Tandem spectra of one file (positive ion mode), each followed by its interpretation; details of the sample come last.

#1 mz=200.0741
High [over 20%]: 91.0544 [C7H7+] 109.0650 [C7H9O+ (loss of C2H5NOS)] 119.0606 155.0164 [C7H7O2S+ (loss of C2H7N)]
Mid [5 to 20%]: 107.0494 [C7H7O+ (loss of C2H7NOS)]
Low [up to 5%]: 65.0391 [C5H5+] 200.0746 [precursor]
Ion formula C9H14NO2S+; adduct and structure open. Class: Benzene and substituted derivatives. Observed at 4.1 min.

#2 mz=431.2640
High [over 20%]: 55.0548 [C4H7+] 67.0547 [C5H7+] 79.0545 [C6H7+] 81.0702 [C6H9+] 83.0857 [C6H11+] 91.0544 [C7H7+] 93.0701 [C7H9+] 97.1014 [C7H13+] 105.0701 [C8H9+] 107.0858 [C8H11+] 109.1014 [C8H13+] 125.0963 133.1014 151.1120 [C10H15O+] 161.0965 [C11H13O+] 179.1069 [C11H15O2+] 189.1124 [C9H17O4+] 215.1283 [C11H19O4+]
Mid [5 to 20%]: 69.0703 [C5H9+] 71.0496 [C4H7O+] 83.0493 [C5H7O+] 85.0651 [C5H9O+] 95.0493 [C6H7O+] 95.0856 [C7H11+] 99.0443 [C5H7O2+] 109.0651 [C7H9O+] 119.0858 [C9H11+] 123.0442 [C7H7O2+] 123.1168 [C9H15+] 135.0806 [C9H11O+] 169.1228 [C10H17O2+] 217.1438 [C11H21O4+] 227.1285 [C12H19O4+] 253.1444 [C14H21O4+] 271.1541 [C14H23O5+] 413.2543 [C22H37O7+ (loss of H2O)]
Ion C22H39O8+, likely [M+H]+ of C22H38O8; structure open. Observed at 4.2 min.

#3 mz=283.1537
High [over 20%]: 67.0546 [C5H7+] 69.0703 [C5H9+] 71.0495 [C4H7O+] 71.0858 [C5H11+] 79.0545 [C6H7+] 81.0702 [C6H9+] 83.0493 [C5H7O+] 93.0702 [C7H9+] 95.0494 [C6H7O+] 95.0857 [C7H11+] 97.0650 [C6H9O+] 99.0443 [C5H7O2+] 99.0807 [C6H11O+] 107.0493 [C7H7O+] 107.0859 [C8H11+] 109.0650 [C7H9O+] 111.0444 [C6H7O2+] 119.0859 [C9H11+] 121.1013 123.0803 [C8H11O+] 125.0968 135.1175 [C10H15+] 139.1123 [C9H15O+] 145.1017 [C11H13+] 163.1124 [C11H15O+] 181.1226 [C11H17O2+] 191.1068 [C12H15O2+ (loss of C3H8O3)] 227.1285 [C12H19O4+ (loss of C3H4O)] 236.1652 265.0523 283.1527 [precursor]
Mid [5 to 20%]: 85.0651 [C5H9O+] 109.1015 [C8H13+] 111.0809 [C7H11O+] 125.0600 [C7H9O2+] 149.0961 [C10H13O+]
Ion formula C15H23O5+; adduct and structure open. Observed at 4.7 min.

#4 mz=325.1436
High [over 20%]: 107.0493 [C7H7O+] 133.0650 [C9H9O+] 147.0807 [C10H11O+] 153.0549 [C8H9O3+] 177.0549 [C10H9O3+] 178.0627 [C10H10O3+•] 179.0704 [C10H11O3+] 191.0706 [C11H11O3+] 325.1435 [precursor]
Mid [5 to 20%]: 67.0547 [C5H7+] 91.0544 [C7H7+] 103.0544 [C8H7+] 105.0701 [C8H9+] 117.0700 [C9H9+] 121.0651 [C8H9O+] 131.0494 [C9H7O+] 133.0287 [C8H5O2+] 137.0599 [C8H9O2+] 145.0651 [C10H9O+] 146.0365 [C9H6O2+•] 147.0444 [C9H7O2+] 149.0598 [C9H9O2+] 157.0651 [C11H9O+] 159.0807 [C11H11O+] 161.0601 [C10H9O2+] 161.0964 [C11H13O+] 165.0551 [C9H9O3+] 173.0603 [C11H9O2+] 185.0965 [C13H13O+] 187.0757 [C12H11O2+] 193.0863 [C11H13O3+] 219.1014 [C13H15O3+] 231.1021 [C14H15O3+ (loss of C6H6O)] 245.0809 [C14H13O4+ (loss of C6H8)] 271.0967 [C16H15O4+ (loss of C4H6)] 293.1166 [C19H17O3+ (loss of CH4O)]
Ion formula C20H21O4+; adduct and structure open. Observed at 4.3 min.

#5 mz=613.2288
High [over 20%]: 151.0393 [C8H7O3+] 167.0706 [C9H11O3+] 181.0498 [C9H9O4+] 184.0739 [C9H12O4+•] 191.0705 [C11H11O3+]
Mid [5 to 20%]: 79.0545 [C6H7+] 81.0337 [C5H5O+] 81.0702 [C6H9+] 83.0493 [C5H7O+] 89.0599 [C4H9O2+] 91.0543 [C7H7+] 93.0701 [C7H9+] 95.0495 [C6H7O+] 95.0858 [C7H11+] 105.0701 [C8H9+] 107.0492 [C7H7O+] 117.0700 [C9H9+] 123.0441 [C7H7O2+] 125.0599 [C7H9O2+] 131.0495 [C9H7O+] 133.0647 [C9H9O+] 133.0861 137.0600 [C8H9O2+] 153.0549 [C8H9O3+] 161.0600 [C10H9O2+] 163.0758 [C10H11O2+] 173.0596 [C11H9O2+] 192.0746 195.0652 [C10H11O4+] 219.1021 [C13H15O3+] 233.0802 [C13H13O4+] 235.0971 [C13H15O4+] 263.0918 [C14H15O5+] 267.1013 [C17H15O3+] 385.1296 [C21H21O7+] 417.1547 [C22H25O8+]
Ion C32H37O12+, likely [M+H]+ of C32H36O12; structure open. Class: Furanoid lignans. Observed at 4.3 min.

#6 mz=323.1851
High [over 20%]: 67.0547 [C5H7+] 69.0703 [C5H9+] 71.0495 [C4H7O+] 79.0546 [C6H7+] 81.0702 [C6H9+] 93.0699 [C7H9+] 95.0494 [C6H7O+] 95.0856 [C7H11+] 97.0650 [C6H9O+] 99.0808 [C6H11O+] 107.0858 [C8H11+] 109.0651 [C7H9O+] 109.1015 [C8H13+] 121.0652 [C8H9O+] 125.0600 [C7H9O2+] 125.0965 135.0809 [C9H11O+] 135.1172 [C10H15+] 149.0965 [C10H13O+] 153.0912 [C9H13O2+] 161.0962 [C11H13O+] 206.1183 207.0637 277.1804 [C17H25O3+ (loss of CH2O2)] 287.1649 [C18H23O3+ (loss of 2 H2O)] 305.1751 [C18H25O4+ (loss of H2O)] 323.1848 [precursor]
Mid [5 to 20%]: 99.0442 [C5H7O2+] 111.0811 [C7H11O+] 119.0858 [C9H11+] 123.0805 [C8H11O+] 133.1012 137.0962 [C9H13O+] 152.1074 165.0910 [C10H13O2+] 259.1702 [C17H23O2+ (loss of CH2O2 + H2O)]
Ion formula C18H27O5+; adduct and structure open. Observed at 4.5 min.

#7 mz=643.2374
High [over 20%]: 81.0338 [C5H5O+] 83.0495 [C5H7O+] 167.0707 [C9H11O3+] 181.0499 [C9H9O4+] 191.0705 [C11H11O3+]
Mid [5 to 20%]: 67.0546 [C5H7+] 79.0545 [C6H7+] 81.0702 [C6H9+] 91.0543 [C7H7+] 93.0701 [C7H9+] 95.0493 [C6H7O+] 95.0858 [C7H11+] 105.0700 [C8H9+] 107.0493 [C7H7O+] 107.0857 [C8H11+] 109.0649 [C7H9O+] 117.0701 [C9H9+] 123.0805 [C8H11O+] 131.0494 [C9H7O+] 131.0859 [C10H11+] 133.0652 [C9H9O+] 137.0597 [C8H9O2+] 161.0600 [C10H9O2+] 163.0757 [C10H11O2+] 165.0550 [C9H9O3+] 173.0602 [C11H9O2+] 187.0758 [C12H11O2+] 192.0740 205.0865 [C12H13O3+] 207.0653 [C11H11O4+] 219.1016 [C13H15O3+] 225.0759 [C11H13O5+] 233.0808 [C13H13O4+] 235.0972 [C13H15O4+] 263.0922 [C14H15O5+] 417.1567 [C22H25O8+]
Ion C33H39O13+, likely [M+H]+ of C33H38O13; structure open. Class: Furanoid lignans. Observed at 4.2 min.

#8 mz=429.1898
High [over 20%]: 123.0442 [C7H7O2+] 147.0443 [C9H7O2+] 165.0550 [C9H9O3+] 233.1178 [C14H17O3+] 385.1656 [C22H25O6+ (loss of C2H4O)]
Mid [5 to 20%]: 67.0547 [C5H7+] 79.0546 [C6H7+] 81.0702 [C6H9+] 83.0496 [C5H7O+] 93.0700 [C7H9+] 95.0858 [C7H11+] 97.1016 [C7H13+] 105.0700 [C8H9+] 107.0856 [C8H11+] 109.1014 [C8H13+] 111.0806 [C7H11O+] 119.0859 [C9H11+] 121.1011 123.0808 [C8H11O+] 125.0964 131.0860 [C10H11+] 137.0601 [C8H9O2+] 139.0394 [C7H7O3+] 139.1120 [C9H15O+] 149.0965 [C10H13O+] 151.0395 [C8H7O3+] 163.0757 [C10H11O2+] 163.1120 [C11H15O+] 177.0545 [C10H9O3+] 184.0742 245.1170 [C15H17O3+] 259.1357 277.1439 [C16H21O4+] 289.1443 [C17H21O4+] 411.1806 [C24H27O6+ (loss of H2O)] 429.1901 [precursor]
Ion formula C24H29O7+; adduct and structure open. Observed at 4.6 min.

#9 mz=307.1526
High [over 20%]: 105.0337 [C7H5O+] 149.0601 [C9H9O2+] 289.1798 307.1518 [precursor]
Mid [5 to 20%]: 71.0861 [C5H11+] 81.0701 [C6H9+] 85.0651 [C5H9O+] 93.0702 [C7H9+] 95.0493 [C6H7O+] 95.0857 [C7H11+] 97.0652 [C6H9O+] 99.0445 [C5H7O2+] 99.0805 [C6H11O+] 105.0699 [C8H9+] 107.0859 [C8H11+] 109.0651 [C7H9O+] 109.1015 [C8H13+] 119.0858 [C9H11+] 121.0653 [C8H9O+] 121.1012 123.0805 [C8H11O+] 134.0603 135.0809 [C9H11O+] 137.0962 [C9H13O+] 145.1014 [C11H13+] 149.0964 [C10H13O+] 153.0913 [C9H13O2+] 161.0960 [C11H13O+] 163.1118 [C11H15O+] 165.0913 [C10H13O2+] 185.1367 193.1227 [C12H17O2+] 221.1180 [C13H17O3+ (loss of C2H7NaO2)] 247.1317 [C13H20NaO3+ (loss of C2H4O2)] 271.1701 288.1974
Ion formula C15H24NaO5+; adduct and structure open. This ion alone may not settle the call. Observed at 4.5 min.

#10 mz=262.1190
High [over 20%]: 136.0508 [C6H6N3O+] 262.1183 [precursor]
Mid [5 to 20%]: 180.0406 [C7H6N3O3+ (loss of C6H10)] 216.1137 [C12H14N3O+ (loss of CH2O2)] 234.1246 [C12H16N3O2+ (loss of CO)]
Low [up to 5%]: 71.0859 [C5H11+] 81.0701 [C6H9+] 93.0700 [C7H9+] 95.0857 [C7H11+] 99.0807 [C6H11O+] 105.0700 [C8H9+] 107.0856 [C8H11+] 112.0508 [C4H6N3O+] 119.0856 [C9H11+] 121.1012 123.0806 [C8H11O+] 133.1014 135.0806 [C9H11O+] 145.1011 [C11H13+] 148.0507 [C7H6N3O+] 151.0763 [C9H11O2+] 162.0300 [C7H4N3O2+] 164.0456 [C7H6N3O2+ (loss of C6H10O)] 174.0664 [C9H8N3O+ (loss of C4H8O2)] 175.0759 [C11H11O2+ (loss of C2H5N3O)] 178.0614 [C8H8N3O2+ (loss of C5H8O)] 192.0405 [C8H6N3O3+ (loss of C5H10)] 192.0782 206.0565 [C9H8N3O3+ (loss of C4H8)] 244.1079 [C13H14N3O2+ (loss of H2O)]
Ion C13H16N3O3+, likely [M+H]+ of C13H15N3O3; structure open. Observed at 4.1 min.

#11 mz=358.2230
High [over 20%]: 55.0548 [C4H7+] 67.0546 [C5H7+] 79.0545 [C6H7+] 81.0702 [C6H9+] 83.0858 [C6H11+] 95.0857 [C7H11+] 97.1013 [C7H13+] 107.0857 [C8H11+] 109.1014 [C8H13+] 125.0963 140.1073 [C8H14NO+] 154.1231 [C9H16NO+] 168.1021 [C9H14NO2+] 172.1338 [C9H18NO2+] 188.1286 [C9H18NO3+] 358.2276
Mid [5 to 20%]: 69.0703 [C5H9+] 71.0495 [C4H7O+] 85.0650 [C5H9O+] 93.0700 [C7H9+] 109.0651 [C7H9O+] 119.0858 [C9H11+] 123.0805 [C8H11O+] 124.1127 [C8H14N+] 128.1072 [C7H14NO+] 133.1015 135.0805 [C9H11O+] 137.0604 [C8H9O2+] 145.1014 [C11H13+] 149.0964 [C10H13O+] 153.0914 [C9H13O2+] 159.1171 [C12H15+] 163.1119 [C11H15O+] 294.2055 [C17H28NO3+ (loss of CH2O2 + H2O)] 322.2017 [C18H28NO4+ (loss of 2 H2O)] 340.2116 [C18H30NO5+ (loss of H2O)]
Formula only (level 4): C18H31NO6, [M+H]+. Observed at 4.4 min.

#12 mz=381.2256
High [over 20%]: 67.0546 [C5H7+] 81.0701 [C6H9+] 93.0700 [C7H9+] 95.0493 [C6H7O+] 95.0857 [C7H11+] 107.0855 [C8H11+] 109.0649 [C7H9O+] 109.1013 [C8H13+] 117.0698 [C9H9+] 119.0857 [C9H11+] 121.0648 [C8H9O+] 123.0806 [C8H11O+] 125.0964 127.1120 131.0857 [C10H11+] 143.0857 [C11H11+] 157.1015 [C12H13+] 191.1065 195.1016 201.1278 [C14H17O+] 209.1178 381.2269 [precursor]
Mid [5 to 20%]: 71.0496 [C4H7O+] 71.0859 79.0545 [C6H7+] 85.0651 [C5H9O+] 91.0543 [C7H7+] 97.0648 [C6H9O+] 99.0808 [C6H11O+] 105.0701 [C8H9+] 111.0804 [C7H11O+] 121.1014 133.1015 145.1013 [C11H13+] 149.0963 [C10H13O+] 159.1175 [C12H15+]
Level 3: related to the [M+H]+ ion of 5-[5-(acetyloxymethyl)-1,2,4a-trimethyl-7-oxo-3,4,8,8a-tetrahydro-2H-naphthalen-1-yl]-3-methylpentanoic acid, CC(=O)OCC1=CC(=O)CC2C1(C)CCC(C)C2(C)CCC(C)CC(=O)O, with +O -CH2 (+1.9793 Da). That gives C21H32O6 ([M+H]+). Treat the relationship as a lead only. Observed at 4.8 min.

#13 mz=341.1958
High [over 20%]: 67.0547 [C5H7+] 69.0703 [C5H9+] 79.0546 [C6H7+] 81.0703 [C6H9+] 83.0859 [C6H11+] 93.0701 [C7H9+] 95.0857 [C7H11+] 97.0650 [C6H9O+] 107.0494 [C7H7O+] 107.0857 [C8H11+] 109.1015 [C8H13+] 111.0805 [C7H11O+] 125.0601 [C7H9O2+] 135.1171 [C10H15+] 153.0915 [C9H13O2+] 153.1277 [C10H17O+] 170.1175 217.1440 [C11H21O4+] 305.1744 [C18H25O4+ (loss of 2 H2O)] 309.2185 323.1855 [C18H27O5+ (loss of H2O)] 341.1962 [precursor]
Mid [5 to 20%]: 71.0495 [C4H7O+] 71.0860 [C5H11+] 85.0651 [C5H9O+] 95.0494 [C6H7O+] 99.0805 [C6H11O+] 119.0857 [C9H11+] 121.1016 125.0963 135.0808 [C9H11O+] 145.1017 [C11H13+] 163.1120 [C11H15O+] 189.0914 245.0699 296.2219
Ion formula C18H29O6+; adduct and structure open. Observed at 4.6 min.

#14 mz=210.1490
High [over 20%]: 71.0859 [C5H11+] 99.0443 [C5H7O2+] 99.0806 [C6H11O+] 210.1492 [precursor]
Mid [5 to 20%]: 71.0496 [C4H7O+] 81.0701 [C6H9+] 93.0700 [C7H9+] 95.0856 [C7H11+] 107.0857 [C8H11+] 109.0650 [C7H9O+] 112.0759 [C6H10NO+ (loss of C6H10O)] 119.0857 [C9H11+ (loss of C3H9NO2)] 123.0805 [C8H11O+ (loss of C4H9NO)] 125.0600 [C7H9O2+ (loss of C5H11N)] 133.1015 135.1170 [C10H15+ (loss of C2H5NO2)] 149.0602 151.1118 [C10H15O+ (loss of C2H5NO)] 153.0913 [C9H13O2+ (loss of C3H7N)] 175.1485
Low [up to 5%]: 94.0653 [C6H8N+] 95.0493 [C6H7O+] 97.0649 [C6H9O+] 105.0337 [C7H5O+] 105.0701 [C8H9+] 121.0651 [C8H9O+ (loss of C4H11NO)] 121.1013 125.0963
Ion formula C12H20NO2+; adduct and structure open. Observed at 4.1 min.

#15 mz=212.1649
High [over 20%]: 71.0495 [C4H7O+] 81.0701 [C6H9+] 93.0701 [C7H9+] 95.0857 [C7H11+] 99.0442 [C5H7O2+] 105.0701 [C8H9+] 107.0857 [C8H11+] 109.1014 [C8H13+] 119.0857 [C9H11+ (loss of C3H11NO2)] 133.1013 135.1170 [C10H15+ (loss of C2H7NO2)] 153.0913 [C9H13O2+ (loss of C3H9N)] 155.1068 [C9H15O2+ (loss of C3H7N)] 175.1486 203.0960 212.1650 [precursor]
Mid [5 to 20%]: 55.0548 [C4H7+] 56.9653 67.0547 [C5H7+] 69.0703 [C5H9+] 79.0545 [C6H7+] 83.0858 [C6H11+] 108.0890 109.0650 [C7H9O+] 121.1012 125.0964 133.0517 135.0807 [C9H11O+ (loss of C3H11NO)] 137.0964 [C9H13O+ (loss of C3H9NO)] 149.1328 [C11H17+ (loss of CH5NO2)] 166.1228 [C10H16NO+ (loss of C2H6O)] 166.1595 [C11H20N+ (loss of CH2O2)] 176.1523 193.1215 193.1589 201.0966
Ion formula C12H22NO2+; adduct and structure open. Observed at 3.9 min.

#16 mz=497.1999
High [over 20%]: 91.0543 [C7H7+] 95.0493 [C6H7O+] 117.0701 [C9H9+] 121.0650 [C8H9O+] 131.0859 [C10H11+] 133.1015 157.1020 [C12H13+] 175.1118 [C12H15O+] 317.1361 [C16H22NaO5+] 377.1578 [C18H26NaO7+] 437.1786 [C20H30NaO9+ (loss of C2H4O2)] 497.2000 [precursor]
Mid [5 to 20%]: 67.0546 [C5H7+] 71.0495 [C4H7O+] 79.0545 [C6H7+] 81.0704 [C6H9+] 83.0495 [C5H7O+] 83.0858 [C6H11+] 93.0701 [C7H9+] 95.0858 [C7H11+] 97.0651 [C6H9O+] 99.0443 [C5H7O2+] 105.0700 [C8H9+] 107.0856 [C8H11+] 109.0650 [C7H9O+] 109.1014 [C8H13+] 111.0807 [C7H11O+] 119.0857 [C9H11+] 123.0430 125.0964 129.0701 [C10H9+] 147.1172 [C11H15+] 149.0964 [C10H13O+] 197.0952 257.1167 [C16H17O3+] 438.1826
Ion C22H34NaO11+, likely [M+Na]+ of C22H34O11; structure open. Observed at 4.5 min.

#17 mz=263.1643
High [over 20%]: 71.0495 [C4H7O+] 81.0702 [C6H9+] 93.0701 [C7H9+] 95.0855 [C7H11+] 99.0442 [C5H7O2+] 107.0859 [C8H11+] 109.0650 [C7H9O+] 119.0857 [C9H11+] 127.1119 [C8H15O+] 131.0857 [C10H11+] 133.1014 135.0807 [C9H11O+] 139.0367 147.1176 [C11H15+] 155.1068 [C9H15O2+] 159.0806 [C11H11O+] 177.0913 [C11H13O2+ (loss of C5H10O)] 199.0639 245.1552 263.1645 [precursor]
Mid [5 to 20%]: 79.0546 [C6H7+] 95.0493 [C6H7O+] 105.0704 [C8H9+] 109.1014 [C8H13+] 121.1013 125.0963 137.0965 [C9H13O+] 145.1005 [C11H13+] 149.0963 [C10H13O+] 157.1014 [C12H13+] 161.0966 [C11H13O+] 165.1274 [C11H17O+ (loss of C5H6O2)] 173.0963 [C12H13O+ (loss of C4H10O2)] 175.1120 [C12H15O+ (loss of C4H8O2)] 217.0737 227.1440 [C16H19O+ (loss of 2 H2O)]
Ion formula C16H23O3+; adduct and structure open. Observed at 4.0 min.

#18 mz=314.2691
High [over 20%]: 60.0449 [C2H6NO+] 314.2686 [precursor]
Mid [5 to 20%]: 67.0546 [C5H7+] 69.0703 [C5H9+] 72.0447 81.0702 [C6H9+] 83.0858 [C6H11+] 93.0700 [C7H9+] 95.0856 [C7H11+] 105.0701 107.0857 [C8H11+] 109.1014 [C8H13+] 119.0857 121.1016 131.0856 135.1169 [C10H15+] 142.1598 159.0806 278.2477 296.2582 [C18H34NO2+ (loss of H2O)]
Low [up to 5%]: 57.0704 [C4H9+] 71.0858 [C5H11+] 79.0544 [C6H7+] 97.1012 [C7H13+] 145.1012 184.1333 214.1438
Level 3: related to the [M+H]+ ion of 3-hydroxyhexadecanoyl glycine, CCCCCCCCCCCCCC(O)CC(=O)NCC(=O)O, with -O (-15.9949 Da). So [M+H]+ of C18H35NO3. The formula is firmer than the structure. Observed at 4.6 min.

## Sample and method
Acquired on: Q Exactive
Run details: method: C18 RP-UHPLC Q Exactive positive; run type: blank
Title: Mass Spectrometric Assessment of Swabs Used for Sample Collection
Keywords: Swab, metabolomics, GNPS, feces
